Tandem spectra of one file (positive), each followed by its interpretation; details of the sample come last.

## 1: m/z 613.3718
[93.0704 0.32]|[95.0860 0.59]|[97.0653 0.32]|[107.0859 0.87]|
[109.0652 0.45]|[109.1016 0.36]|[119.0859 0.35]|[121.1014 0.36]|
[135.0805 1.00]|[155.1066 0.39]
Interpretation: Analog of carbenoxolone (CC1(C(=O)O)CCC2(C)CCC3(C)C(=CC(=O)C4C5(C)CCC(OC(=O)CCC(=O)O)C(C)(C)C5CCC43C)C2C1); mass difference +42.0106, +C2H2O. 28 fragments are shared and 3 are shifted. Formula C36H52O8, [M+H]+. The scaffold is a hypothesis. Observed at 14.1 min.
Annotated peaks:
93.0704 C7H9+
95.0860 C7H11+
97.0653 C6H9O+
107.0859 C8H11+
109.0652 C7H9O+
109.1016 C8H13+
119.0859 C9H11+
121.1014 C9H13+
135.0805 C9H11O+

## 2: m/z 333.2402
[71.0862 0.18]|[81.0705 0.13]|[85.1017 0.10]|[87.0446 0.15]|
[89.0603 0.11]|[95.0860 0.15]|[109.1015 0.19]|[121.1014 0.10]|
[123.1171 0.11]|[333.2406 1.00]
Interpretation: Ion formula C19H34NaO3+; adduct and structure open. This ion alone may not settle the call. Observed at 13.2 min.
Annotated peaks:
71.0862 C5H11+
81.0705 C6H9+
85.1017 C6H13+
87.0446 C4H7O2+
95.0860 C7H11+
109.1015 C8H13+
121.1014 C9H13+
123.1171 C9H15+
333.2406 C19H34NaO3+ (precursor)

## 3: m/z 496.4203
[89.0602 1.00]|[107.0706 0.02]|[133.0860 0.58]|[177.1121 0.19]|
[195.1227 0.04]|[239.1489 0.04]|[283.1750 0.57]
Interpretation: Likely formula C26H54O7 ([M+NH4]+, ion C26H58NO7+). Class: Organooxygen compounds. Observed at 14.0 min.
Annotated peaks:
195.1227 C8H19O5+
283.1750 C12H27O7+
Structure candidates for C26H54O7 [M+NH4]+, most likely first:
3,6,9,12,15,18-Hexaoxadotriacontan-1-ol, CCCCCCCCCCCCCCOCCOCCOCCOCCOCCOCCO 0.30
CCCCCCCCCCCCC(C)OCCOCCOCCOCCOCCOCCO (in silico) 0.07
not listed 0.63

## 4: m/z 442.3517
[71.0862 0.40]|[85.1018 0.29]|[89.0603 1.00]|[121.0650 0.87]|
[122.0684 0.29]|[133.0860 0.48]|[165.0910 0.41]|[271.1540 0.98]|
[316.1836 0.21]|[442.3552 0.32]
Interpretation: Ion formula C25H48NO5+; adduct and structure open. Observed at 12.9 min.
Annotated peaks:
71.0862 C5H11+
85.1018 C6H13+
121.0650 C8H9O+
165.0910 C10H13O2+
271.1540 C14H23O5+
442.3552 C25H48NO5+ (precursor)

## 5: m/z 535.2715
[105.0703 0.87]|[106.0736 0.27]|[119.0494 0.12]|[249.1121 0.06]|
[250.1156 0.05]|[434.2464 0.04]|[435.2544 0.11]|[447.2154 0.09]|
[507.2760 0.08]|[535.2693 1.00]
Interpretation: Not annotated. Observed at 13.1 min.

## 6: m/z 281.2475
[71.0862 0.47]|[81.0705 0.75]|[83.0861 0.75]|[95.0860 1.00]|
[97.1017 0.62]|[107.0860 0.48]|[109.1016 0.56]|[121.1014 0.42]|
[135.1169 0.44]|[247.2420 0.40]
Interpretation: Ion formula C18H33O2+; adduct and structure open. Observed at 13.4 min.
Annotated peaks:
71.0862 C5H11+
81.0705 C6H9+
83.0861 C6H11+
95.0860 C7H11+
97.1017 C7H13+
107.0860 C8H11+
109.1016 C8H13+
121.1014 C9H13+
135.1169 C10H15+

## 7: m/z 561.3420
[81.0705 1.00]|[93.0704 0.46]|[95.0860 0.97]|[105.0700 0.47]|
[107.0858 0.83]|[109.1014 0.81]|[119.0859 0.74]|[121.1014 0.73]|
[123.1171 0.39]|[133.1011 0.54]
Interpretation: Ion formula C32H49O8+; adduct and structure open. Observed at 14.2 min.
Annotated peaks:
81.0705 C6H9+
93.0704 C7H9+
95.0860 C7H11+
105.0700 C8H9+
107.0858 C8H11+
109.1014 C8H13+
119.0859 C9H11+
121.1014 C9H13+
123.1171 C9H15+
133.1011 C10H13+

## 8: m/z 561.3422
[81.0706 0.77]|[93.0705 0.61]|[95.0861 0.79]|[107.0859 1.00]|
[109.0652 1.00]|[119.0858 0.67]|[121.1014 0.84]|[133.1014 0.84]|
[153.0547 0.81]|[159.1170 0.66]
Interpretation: Ion formula C32H49O8+; adduct and structure open. Observed at 14.6 min.
Annotated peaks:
81.0706 C6H9+
93.0705 C7H9+
95.0861 C7H11+
107.0859 C8H11+
109.0652 C7H9O+
119.0858 C9H11+
121.1014 C9H13+
133.1014 C10H13+
153.0547 C8H9O3+
159.1170 C12H15+

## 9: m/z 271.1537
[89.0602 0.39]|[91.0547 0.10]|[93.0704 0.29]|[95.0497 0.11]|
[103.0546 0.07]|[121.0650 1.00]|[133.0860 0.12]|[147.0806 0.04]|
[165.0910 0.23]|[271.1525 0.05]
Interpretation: Ion formula C14H23O5+; adduct and structure open. Class: Phenol ethers. Possibly an in-source product of scan 4. Observed at 13.0 min.
Annotated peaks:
89.0602 C4H9O2+
91.0547 C7H7+
93.0704 C7H9+
95.0497 C6H7O+
103.0546 C8H7+
121.0650 C8H9O+
133.0860 C6H13O3+
147.0806 C10H11O+
165.0910 C10H13O2+
271.1525 C14H23O5+ (precursor)

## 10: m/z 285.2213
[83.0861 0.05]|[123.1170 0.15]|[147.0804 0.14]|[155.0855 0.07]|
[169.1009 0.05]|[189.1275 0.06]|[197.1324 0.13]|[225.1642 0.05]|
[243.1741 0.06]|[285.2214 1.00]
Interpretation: Likely formula C20H28O ([M+H]+, ion C20H29O+). Class: Prenol lipids. Observed at 14.0 min.
Annotated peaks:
83.0861 C6H11+
123.1170 C9H15+
147.0804 C10H11O+
155.0855 C12H11+
169.1009 C13H13+
189.1275 C13H17O+ (loss of C7H12)
197.1324 C15H17+ (loss of C5H12O)
225.1642 C17H21+ (loss of C3H8O)
243.1741 C17H23O+ (loss of C3H6)
285.2214 C20H29O+ (precursor)
Structure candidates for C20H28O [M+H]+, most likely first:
7-Dehydroabietanone, CC(C)c1ccc2c(c1)C(=O)CC1C(C)(C)CCCC21C 0.49
not listed 0.51

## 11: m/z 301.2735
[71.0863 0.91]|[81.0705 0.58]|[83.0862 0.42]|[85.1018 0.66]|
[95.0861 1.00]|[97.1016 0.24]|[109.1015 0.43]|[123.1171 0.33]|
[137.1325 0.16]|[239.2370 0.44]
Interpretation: Likely formula C18H36O3 ([M+H]+, ion C18H37O3+). Observed at 14.5 min.
Annotated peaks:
71.0863 C5H11+
81.0705 C6H9+
83.0862 C6H11+
85.1018 C6H13+
95.0861 C7H11+
97.1016 C7H13+
109.1015 C8H13+
123.1171 C9H15+
137.1325 C10H17+
239.2370 C16H31O+ (loss of C2H6O2)
Structure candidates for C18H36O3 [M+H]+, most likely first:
2-Hydroxyethyl palmitate, CCCCCCCCCCCCCCCC(=O)OCCO 0.50
2-hydroxypropyl pentadecanoate, CCCCCCCCCCCCCCC(=O)OCC(C)O 0.04
not listed 0.46

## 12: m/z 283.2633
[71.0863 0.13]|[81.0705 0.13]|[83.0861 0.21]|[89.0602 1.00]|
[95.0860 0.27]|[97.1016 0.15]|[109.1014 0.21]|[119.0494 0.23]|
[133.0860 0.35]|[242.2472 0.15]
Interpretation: Ion formula C18H35O2+; adduct and structure open. Observed at 14.1 min.
Annotated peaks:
71.0863 C5H11+
81.0705 C6H9+
83.0861 C6H11+
95.0860 C7H11+
97.1016 C7H13+
109.1014 C8H13+

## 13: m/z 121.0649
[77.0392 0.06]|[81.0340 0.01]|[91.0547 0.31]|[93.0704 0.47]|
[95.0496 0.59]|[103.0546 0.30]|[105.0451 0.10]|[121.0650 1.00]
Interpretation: Ion formula C8H9O+; adduct and structure open. Possibly an in-source product of scan 9. Observed at 13.0 min.
Annotated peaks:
77.0392 C6H5+ (loss of C2H4O)
91.0547 C7H7+ (loss of CH2O)
93.0704 C7H9+ (loss of CO)
95.0496 C6H7O+ (loss of C2H2)
103.0546 C8H7+ (loss of H2O)
121.0650 C8H9O+ (precursor)

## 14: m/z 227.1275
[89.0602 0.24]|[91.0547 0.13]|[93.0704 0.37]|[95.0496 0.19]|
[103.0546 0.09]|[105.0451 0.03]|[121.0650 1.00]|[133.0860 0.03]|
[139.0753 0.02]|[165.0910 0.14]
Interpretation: Ion formula C12H19O4+; adduct and structure open. Class: Phenol ethers. Observed at 12.9 min.
Annotated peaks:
89.0602 C4H9O2+
91.0547 C7H7+
93.0704 C7H9+
95.0496 C6H7O+
103.0546 C8H7+
121.0650 C8H9O+
165.0910 C10H13O2+ (loss of C2H6O2)

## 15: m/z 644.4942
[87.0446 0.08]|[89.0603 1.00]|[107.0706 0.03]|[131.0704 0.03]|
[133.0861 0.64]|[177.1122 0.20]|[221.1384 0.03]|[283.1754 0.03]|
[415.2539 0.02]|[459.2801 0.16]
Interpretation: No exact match. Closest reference: Polidocanol, CCCCCCCCCCCCOCCOCCOCCOCCOCCOCCOCCOCCOCCO ([M+NH4]+ 600.4681), shifted by +44.0262 (+C2H4O). 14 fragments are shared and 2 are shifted. Likely C32H66O11, observed as [M+NH4]+. The scaffold is a hypothesis. Observed at 13.0 min.
Annotated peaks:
87.0446 C4H7O2+
89.0603 C4H9O2+
107.0706 C4H11O3+
131.0704 C6H11O3+
133.0861 C6H13O3+
177.1122 C8H17O4+
221.1384 C10H21O5+
283.1754 C12H27O7+
415.2539 C18H39O10+
459.2801 C20H43O11+

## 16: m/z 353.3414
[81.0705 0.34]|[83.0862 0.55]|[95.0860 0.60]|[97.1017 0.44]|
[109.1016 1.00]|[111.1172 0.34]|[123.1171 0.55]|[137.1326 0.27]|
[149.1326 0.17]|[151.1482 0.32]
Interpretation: Level 3: related to FA 22:1, with +CH2 (+14.0157 Da). (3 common, 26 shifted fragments) That gives C23H44O2 ([M+H]+). Likely change: one more CH2 (methylated form or homolog). The scaffold is a hypothesis. Observed at 14.2 min.
Annotated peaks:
81.0705 C6H9+
83.0862 C6H11+
95.0860 C7H11+
97.1017 C7H13+
109.1016 C8H13+
111.1172 C8H15+
123.1171 C9H15+
137.1326 C10H17+
149.1326 C11H17+
151.1482 C11H19+

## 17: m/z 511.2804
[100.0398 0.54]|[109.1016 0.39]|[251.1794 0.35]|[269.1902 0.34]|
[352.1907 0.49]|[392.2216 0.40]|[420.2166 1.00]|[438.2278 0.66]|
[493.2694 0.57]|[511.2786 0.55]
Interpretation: Ion formula C29H39N2O6+; adduct and structure open. Observed at 13.4 min.
Annotated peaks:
100.0398 C4H6NO2+
109.1016 C8H13+
251.1794 C19H23+
269.1902 C19H25O+
352.1907 C22H26NO3+
392.2216 C25H30NO3+
420.2166 C26H30NO4+ (loss of C3H9NO2)
438.2278 C26H32NO5+ (loss of C3H7NO)
493.2694 C29H37N2O5+ (loss of H2O)
511.2786 C29H39N2O6+ (precursor)

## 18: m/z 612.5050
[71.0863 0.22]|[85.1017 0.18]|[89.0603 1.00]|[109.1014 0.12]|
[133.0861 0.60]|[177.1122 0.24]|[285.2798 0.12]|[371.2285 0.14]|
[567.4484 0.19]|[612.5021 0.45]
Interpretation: Likely formula C32H66O9 ([M+NH4]+, ion C32H70NO9+). Class: Organooxygen compounds. Observed at 14.3 min.
Annotated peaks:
71.0863 C5H11+
85.1017 C6H13+
109.1014 C8H13+
285.2798 C18H37O2+
371.2285 C16H35O9+
567.4484 C30H63O9+ (loss of C2H7N)
612.5021 C32H70NO9+ (precursor)
Structure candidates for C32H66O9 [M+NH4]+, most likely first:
CCCCCCCCCCCCCCCCOCCOCCOCCOCCOCCOCCOCCOCCO 0.50
not listed 0.50

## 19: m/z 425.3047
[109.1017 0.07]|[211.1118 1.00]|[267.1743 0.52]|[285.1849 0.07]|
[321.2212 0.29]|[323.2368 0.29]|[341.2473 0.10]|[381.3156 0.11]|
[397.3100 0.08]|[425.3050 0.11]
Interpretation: Tentative composition C28H41O3+. Observed at 14.4 min.
Annotated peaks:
109.1017 C8H13+
211.1118 C15H15O+
267.1743 C19H23O+
285.1849 C19H25O2+
321.2212 C23H29O+
323.2368 C23H31O+
341.2473 C23H33O2+ (loss of C5H8O)
381.3156 C27H41O+ (loss of CO2)
397.3100 C27H41O2+ (loss of CO)
425.3050 C28H41O3+ (precursor)

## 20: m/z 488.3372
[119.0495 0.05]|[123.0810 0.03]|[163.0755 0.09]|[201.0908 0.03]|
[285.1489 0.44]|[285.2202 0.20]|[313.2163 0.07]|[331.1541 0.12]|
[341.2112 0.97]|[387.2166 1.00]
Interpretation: Formula only (level 4): ion C29H46NO5+; adduct uncertain. Observed at 14.4 min.
Annotated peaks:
119.0495 C8H7O+
163.0755 C10H11O2+
285.1489 C18H21O3+
313.2163 C21H29O2+
331.1541 C19H23O5+
341.2112 C22H29O3+
387.2166 C23H31O5+

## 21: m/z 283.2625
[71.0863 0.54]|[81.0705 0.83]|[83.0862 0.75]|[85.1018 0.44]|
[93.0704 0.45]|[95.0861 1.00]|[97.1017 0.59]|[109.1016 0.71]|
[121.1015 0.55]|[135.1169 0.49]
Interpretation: C18H34O2, [M+H]+: FA 18:1 or an isomer (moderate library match). (fatty acid). Observed at 13.0 min.
Annotated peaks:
71.0863 C5H11+
81.0705 C6H9+
83.0862 C6H11+
85.1018 C6H13+
93.0704 C7H9+
95.0861 C7H11+
97.1017 C7H13+
109.1016 C8H13+
121.1015 C9H13+
135.1169 C10H15+

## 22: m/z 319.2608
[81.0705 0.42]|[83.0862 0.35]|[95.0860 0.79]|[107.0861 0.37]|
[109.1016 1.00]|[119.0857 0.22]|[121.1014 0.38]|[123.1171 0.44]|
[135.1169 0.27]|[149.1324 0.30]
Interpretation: Ion C19H36NaO2+; neutral C19H36O2, RDBE 2; structure open. Observed at 13.3 min.
Annotated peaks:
81.0705 C6H9+
83.0862 C6H11+
95.0860 C7H11+
107.0861 C8H11+
109.1016 C8H13+
119.0857 C9H11+
121.1014 C9H13+
123.1171 C9H15+
135.1169 C10H15+
149.1324 C11H17+

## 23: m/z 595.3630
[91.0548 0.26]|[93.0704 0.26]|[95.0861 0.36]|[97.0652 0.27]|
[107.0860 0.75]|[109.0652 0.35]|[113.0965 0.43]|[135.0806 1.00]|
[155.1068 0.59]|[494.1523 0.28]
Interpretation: Level 4: C36H51O7+. Observed at 14.6 min.
Annotated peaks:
91.0548 C7H7+
93.0704 C7H9+
95.0861 C7H11+
97.0652 C6H9O+
107.0860 C8H11+
109.0652 C7H9O+
113.0965 C7H13O+
135.0806 C9H11O+
155.1068 C9H15O2+

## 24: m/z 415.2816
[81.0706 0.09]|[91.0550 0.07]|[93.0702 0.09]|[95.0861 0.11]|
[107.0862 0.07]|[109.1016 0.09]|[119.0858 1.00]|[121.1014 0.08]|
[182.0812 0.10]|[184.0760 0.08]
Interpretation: Likely formula C24H40O4 ([M+Na]+, ion C24H40NaO4+). Observed at 13.8 min.
Annotated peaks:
81.0706 C6H9+
91.0550 C7H7+
93.0702 C7H9+
95.0861 C7H11+
107.0862 C8H11+
109.1016 C8H13+
119.0858 C9H11+
121.1014 C9H13+
Structure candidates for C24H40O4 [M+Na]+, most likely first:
Deoxycholic acid, CC(CCC(=O)O)C1CCC2C3CCC4CC(O)CCC4(C)C3CC(O)C12C 0.17
CC(CCC(=O)O)C1CCC2C3CCC4(O)CC(O)CCC4(C)C3CCC12C 0.07
CC(CC(O)C(=O)O)C1CCC2C3CCC4CC(O)CCC4(C)C3CCC12C 0.06
Hyodeoxycholic acid, CC(CCC(=O)O)C1CCC2C3CC(O)C4CC(O)CCC4(C)C3CCC12C 0.06
ChenoDeoxyCholic acid, CC(CCC(=O)O)C1CCC2C3C(O)CC4CC(O)CCC4(C)C3CCC12C 0.05
not listed 0.59

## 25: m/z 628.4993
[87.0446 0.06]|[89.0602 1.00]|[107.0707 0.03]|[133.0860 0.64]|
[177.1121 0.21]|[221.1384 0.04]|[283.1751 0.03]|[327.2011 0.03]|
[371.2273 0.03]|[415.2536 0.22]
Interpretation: Likely formula C32H66O10 ([M+NH4]+, ion C32H70NO10+). Class: Organooxygen compounds. Observed at 13.9 min.
Annotated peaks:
87.0446 C4H7O2+
89.0602 C4H9O2+
133.0860 C6H13O3+
177.1121 C8H17O4+
415.2536 C18H39O10+
Structure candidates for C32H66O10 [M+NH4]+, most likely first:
CCCCCCCCCCCCCCOCCOCCOCCOCCOCCOCCOCCOCCOCCO 0.50
not listed 0.50

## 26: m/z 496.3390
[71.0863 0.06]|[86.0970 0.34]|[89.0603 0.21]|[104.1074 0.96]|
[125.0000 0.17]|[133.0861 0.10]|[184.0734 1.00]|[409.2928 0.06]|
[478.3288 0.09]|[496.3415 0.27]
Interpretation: LPC 16:0, C24H50NO7P, [M+H]+; lysophosphatidylcholine by its class-specific fragments. Observed at 13.3 min.
Annotated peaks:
71.0863 C5H11+
86.0970 C5H12N+
104.1074 C5H14NO+
125.0000 C2H6O4P+
184.0734 C5H15NO4P+
478.3288 C24H49NO6P+ (loss of H2O)
496.3415 C24H51NO7P+ (precursor)

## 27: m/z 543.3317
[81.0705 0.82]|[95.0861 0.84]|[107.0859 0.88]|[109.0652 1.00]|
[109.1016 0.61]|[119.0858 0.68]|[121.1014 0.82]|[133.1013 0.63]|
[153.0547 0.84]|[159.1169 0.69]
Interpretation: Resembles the [M+H]+ spectrum of carbenoxolone (CC1(C(=O)O)CCC2(C)CCC3(C)C(=CC(=O)C4C5(C)CCC(OC(=O)CCC(=O)O)C(C)(C)C5CCC43C)C2C1, m/z 571.3629); the precursor differs by -C2H4. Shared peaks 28, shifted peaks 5. Likely C32H46O7, observed as [M+H]+. The scaffold is a hypothesis. Observed at 14.2 min.
Annotated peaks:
81.0705 C6H9+
95.0861 C7H11+
107.0859 C8H11+
109.0652 C7H9O+
109.1016 C8H13+
119.0858 C9H11+
121.1014 C9H13+
133.1013 C10H13+
159.1169 C12H15+

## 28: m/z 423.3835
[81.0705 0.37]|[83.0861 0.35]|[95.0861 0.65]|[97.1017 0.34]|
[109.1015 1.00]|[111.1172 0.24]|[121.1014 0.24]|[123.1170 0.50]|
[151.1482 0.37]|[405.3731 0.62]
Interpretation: Tentative composition C27H51O3+. Observed at 14.4 min.
Annotated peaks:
81.0705 C6H9+
83.0861 C6H11+
95.0861 C7H11+
97.1017 C7H13+
109.1015 C8H13+
111.1172 C8H15+
121.1014 C9H13+
123.1170 C9H15+
151.1482 C11H19+
405.3731 C27H49O2+ (loss of H2O)

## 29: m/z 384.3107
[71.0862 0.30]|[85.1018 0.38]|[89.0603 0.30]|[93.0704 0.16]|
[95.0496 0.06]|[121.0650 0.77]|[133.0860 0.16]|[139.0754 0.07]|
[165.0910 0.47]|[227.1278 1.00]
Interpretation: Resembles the [M+NH4]+ spectrum of MG 18:3 (m/z 370.2952); the precursor differs by +CH2. (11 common, 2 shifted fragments) Likely C22H38O4, observed as [M+NH4]+. Most simply one more CH2 (methylated form or homolog), position undetermined. The link is tentative. Observed at 13.3 min.
Annotated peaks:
71.0862 C5H11+
85.1018 C6H13+
93.0704 C7H9+
95.0496 C6H7O+
121.0650 C8H9O+
139.0754 C8H11O2+
165.0910 C10H13O2+
227.1278 C12H19O4+

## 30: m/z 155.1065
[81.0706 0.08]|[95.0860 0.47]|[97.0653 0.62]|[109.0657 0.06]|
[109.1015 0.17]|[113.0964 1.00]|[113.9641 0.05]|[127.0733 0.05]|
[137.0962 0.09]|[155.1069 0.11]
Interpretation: Ion formula C9H15O2+; adduct and structure open. Observed at 14.4 min.
Annotated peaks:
81.0706 C6H9+ (loss of C3H6O2)
95.0860 C7H11+ (loss of C2H4O2)
97.0653 C6H9O+ (loss of C3H6O)
109.0657 C7H9O+ (loss of C2H6O)
109.1015 C8H13+ (loss of CH2O2)
113.0964 C7H13O+ (loss of C2H2O)
137.0962 C9H13O+ (loss of H2O)
155.1069 C9H15O2+ (precursor)

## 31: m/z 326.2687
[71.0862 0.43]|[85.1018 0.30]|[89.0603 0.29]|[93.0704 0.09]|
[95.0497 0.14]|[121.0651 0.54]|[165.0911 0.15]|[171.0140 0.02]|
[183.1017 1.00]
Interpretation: Likely formula C19H32O3 ([M+NH4]+, ion C19H36NO3+). Observed at 13.0 min.
Annotated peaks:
71.0862 C5H11+
85.1018 C6H13+
93.0704 C7H9+
95.0497 C6H7O+
121.0651 C8H9O+
165.0911 C10H13O2+
183.1017 C10H15O3+
Structure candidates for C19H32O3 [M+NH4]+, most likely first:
2-[2-[4-(2-methyloctan-2-yl)phenoxy]ethoxy]ethanol, CCCCCCC(C)(C)c1ccc(OCCOCCO)cc1 0.13
2-[2-[4-(3,6-dimethylheptan-3-yl)phenoxy]ethoxy]ethanol, CCC(C)(CCC(C)C)c1ccc(OCCOCCO)cc1 0.05
2-[2-(4-nonan-2-ylphenoxy)ethoxy]ethanol, CCCCCCCC(C)c1ccc(OCCOCCO)cc1 0.04
not listed 0.78

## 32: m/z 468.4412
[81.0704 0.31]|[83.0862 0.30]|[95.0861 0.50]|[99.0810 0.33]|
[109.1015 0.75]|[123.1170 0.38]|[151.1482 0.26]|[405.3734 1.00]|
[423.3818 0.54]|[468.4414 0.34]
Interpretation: Ion formula C29H58NO3+; adduct and structure open. Observed at 14.4 min.
Annotated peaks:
81.0704 C6H9+
83.0862 C6H11+
95.0861 C7H11+
99.0810 C6H11O+
109.1015 C8H13+
123.1170 C9H15+
151.1482 C11H19+
405.3734 C27H49O2+ (loss of C2H9NO)
468.4414 C29H58NO3+ (precursor)

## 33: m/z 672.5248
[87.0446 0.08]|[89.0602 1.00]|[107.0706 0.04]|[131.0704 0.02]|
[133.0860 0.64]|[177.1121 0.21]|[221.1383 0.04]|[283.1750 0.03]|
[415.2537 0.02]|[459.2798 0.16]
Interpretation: Likely formula C34H70O11 ([M+NH4]+, ion C34H74NO11+). Class: Organooxygen compounds. Observed at 14.0 min.
Annotated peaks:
87.0446 C4H7O2+
89.0602 C4H9O2+
133.0860 C6H13O3+
177.1121 C8H17O4+
459.2798 C20H43O11+
Structure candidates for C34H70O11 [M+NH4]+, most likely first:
CCCCCCCCCCCCCCOCCOCCOCCOCCOCCOCCOCCOCCOCCOCCO 0.28
CCCCCCCCCCCCC(C)OCCOCCOCCOCCOCCOCCOCCOCCOCCOCCO (in silico) 0.05
not listed 0.67

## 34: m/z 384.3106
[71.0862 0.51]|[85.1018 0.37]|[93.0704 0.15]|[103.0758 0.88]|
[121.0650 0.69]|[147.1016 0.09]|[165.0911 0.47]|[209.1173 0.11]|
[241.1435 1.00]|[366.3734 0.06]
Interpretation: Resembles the [M+NH4]+ spectrum of MG 18:3 (m/z 370.2952); the precursor differs by +CH2. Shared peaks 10, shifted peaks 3. Ion C22H42NO4+, neutral C22H38O4. Probably one more CH2 (methylated form or homolog); the site is not known. The scaffold is a hypothesis. Observed at 13.7 min.
Annotated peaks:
71.0862 C5H11+
85.1018 C6H13+
93.0704 C7H9+
103.0758 C5H11O2+
121.0650 C8H9O+
147.1016 C7H15O3+
165.0911 C10H13O2+
209.1173 C12H17O3+
241.1435 C13H21O4+

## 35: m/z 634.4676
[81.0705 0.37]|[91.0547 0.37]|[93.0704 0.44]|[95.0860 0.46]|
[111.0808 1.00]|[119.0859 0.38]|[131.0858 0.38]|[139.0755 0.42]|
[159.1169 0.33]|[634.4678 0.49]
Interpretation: Likely formula C37H60O7 ([M+NH4]+, ion C37H64NO7+). Observed at 14.5 min.
Annotated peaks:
81.0705 C6H9+
91.0547 C7H7+
93.0704 C7H9+
95.0860 C7H11+
111.0808 C7H11O+
119.0859 C9H11+
131.0858 C10H11+
139.0755 C8H11O2+
159.1169 C12H15+
634.4678 C37H64NO7+ (precursor)

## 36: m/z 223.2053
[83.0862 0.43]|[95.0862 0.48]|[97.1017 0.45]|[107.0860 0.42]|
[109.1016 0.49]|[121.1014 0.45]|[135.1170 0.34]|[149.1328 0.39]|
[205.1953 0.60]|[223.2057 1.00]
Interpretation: Likely formula C15H26O ([M+H]+, ion C15H27O+). Observed at 13.1 min.
Annotated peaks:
83.0862 C6H11+
95.0862 C7H11+
97.1017 C7H13+
107.0860 C8H11+
109.1016 C8H13+
121.1014 C9H13+
135.1170 C10H15+ (loss of C5H12O)
149.1328 C11H17+ (loss of C4H10O)
205.1953 C15H25+ (loss of H2O)
223.2057 C15H27O+ (precursor)

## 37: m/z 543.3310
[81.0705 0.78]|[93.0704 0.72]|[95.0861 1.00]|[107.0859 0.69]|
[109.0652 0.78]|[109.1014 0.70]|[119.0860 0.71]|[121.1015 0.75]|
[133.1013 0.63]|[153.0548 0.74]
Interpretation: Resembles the [M+H]+ spectrum of carbenoxolone (CC1(C(=O)O)CCC2(C)CCC3(C)C(=CC(=O)C4C5(C)CCC(OC(=O)CCC(=O)O)C(C)(C)C5CCC43C)C2C1, m/z 571.3629); the precursor differs by -C2H4. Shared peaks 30, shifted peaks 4. So [M+H]+ of C32H46O7. The scaffold is a hypothesis. Observed at 13.8 min.
Annotated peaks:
81.0705 C6H9+
93.0704 C7H9+
95.0861 C7H11+
107.0859 C8H11+
109.0652 C7H9O+
109.1014 C8H13+
119.0860 C9H11+
121.1015 C9H13+
133.1013 C10H13+

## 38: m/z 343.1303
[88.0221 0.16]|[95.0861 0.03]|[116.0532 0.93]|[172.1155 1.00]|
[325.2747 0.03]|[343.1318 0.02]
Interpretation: No confident match or formula. Observed at 13.1 min.

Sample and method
Listed for the study as a whole: Fungi, Bacteria, Eukaryota
Preparation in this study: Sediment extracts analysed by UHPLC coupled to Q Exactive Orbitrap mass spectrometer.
Material: ocean sediment
Method: UHPLC Q Exactive Orbitrap
Dataset: Ocean Sediments
Tags: Ocean sediments, marine metabolites
